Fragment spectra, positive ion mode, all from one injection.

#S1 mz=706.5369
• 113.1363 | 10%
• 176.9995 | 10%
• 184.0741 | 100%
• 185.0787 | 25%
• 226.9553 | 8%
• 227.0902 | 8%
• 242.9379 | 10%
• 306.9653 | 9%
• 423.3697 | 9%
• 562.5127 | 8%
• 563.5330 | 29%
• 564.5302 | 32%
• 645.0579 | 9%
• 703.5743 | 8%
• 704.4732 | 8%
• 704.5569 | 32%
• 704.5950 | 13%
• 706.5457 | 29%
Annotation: Fragments are those of a phosphatidylcholine. Mass fits PC 30:0, C38H76NO8P, as [M+H]+. Sum composition; the individual chains are not resolved. It comes off at 12.1 min.
Annotated peaks: 227.0902 = C11H15O5+

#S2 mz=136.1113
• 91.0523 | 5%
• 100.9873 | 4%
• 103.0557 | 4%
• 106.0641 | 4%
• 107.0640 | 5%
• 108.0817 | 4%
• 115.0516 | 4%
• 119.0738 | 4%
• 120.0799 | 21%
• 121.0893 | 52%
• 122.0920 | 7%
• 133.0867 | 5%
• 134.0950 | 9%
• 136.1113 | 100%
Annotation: Ion formula C9H14N+; adduct and structure open. Likely class: Pyridines and derivatives. Estimated probability 1.00. It comes off at 12.3 min.
Annotated peaks: 136.1113 = C9H14N+ precursor | 120.0799 = C8H10N+ loss of CH4 | 108.0817 = C7H10N+ loss of C2H4 | 106.0641 = C7H8N+ loss of C2H6 | 91.0523 = C7H7+ loss of C2H7N

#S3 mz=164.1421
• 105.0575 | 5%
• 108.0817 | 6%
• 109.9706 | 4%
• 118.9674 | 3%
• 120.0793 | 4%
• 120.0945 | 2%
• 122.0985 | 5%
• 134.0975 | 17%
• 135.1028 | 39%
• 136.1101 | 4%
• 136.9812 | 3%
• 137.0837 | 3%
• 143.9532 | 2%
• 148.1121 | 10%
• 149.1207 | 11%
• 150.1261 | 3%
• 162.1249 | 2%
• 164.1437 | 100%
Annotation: Likely formula C11H17N ([M+H]+, ion C11H18N+). Likely class: Pyridines and derivatives. Estimated probability 0.96. It comes off at 12.9 min.
Annotated peaks: 164.1437 = C11H18N+ precursor | 148.1121 = C10H14N+ loss of CH4 | 136.1101 = C9H14N+ loss of C2H4 | 134.0975 = C9H12N+ loss of C2H6 | 120.0793 = C8H10N+ loss of C3H8 | 108.0817 = C7H10N+ loss of C4H8

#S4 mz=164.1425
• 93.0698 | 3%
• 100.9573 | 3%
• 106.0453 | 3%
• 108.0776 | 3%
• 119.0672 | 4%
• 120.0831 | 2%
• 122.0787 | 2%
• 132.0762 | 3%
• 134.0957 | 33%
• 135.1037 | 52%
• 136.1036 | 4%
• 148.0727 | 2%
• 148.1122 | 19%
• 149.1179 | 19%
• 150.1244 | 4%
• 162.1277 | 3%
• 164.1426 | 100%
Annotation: Likely formula C11H17N ([M+H]+, ion C11H18N+). Estimated probability 0.96. It comes off at 13.4 min.
Annotated peaks: 164.1426 = C11H18N+ precursor | 148.1122 = C10H14N+ loss of CH4 | 134.0957 = C9H12N+ loss of C2H6 | 93.0698 = C7H9+ loss of C4H9N

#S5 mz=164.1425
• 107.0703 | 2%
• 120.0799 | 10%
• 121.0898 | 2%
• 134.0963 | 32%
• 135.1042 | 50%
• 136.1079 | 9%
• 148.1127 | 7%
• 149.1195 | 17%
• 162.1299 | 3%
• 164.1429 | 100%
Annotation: Likely formula C11H17N ([M+H]+, ion C11H18N+). Likely class: Pyridines and derivatives. Estimated probability 0.99. It comes off at 14.5 min.
Annotated peaks: 164.1429 = C11H18N+ precursor | 148.1127 = C10H14N+ loss of CH4 | 134.0963 = C9H12N+ loss of C2H6 | 120.0799 = C8H10N+ loss of C3H8

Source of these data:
Sample origin: Fusobacterium nucleatum
Mass spectrometer: maXis
Material: biofilm extract
Dataset: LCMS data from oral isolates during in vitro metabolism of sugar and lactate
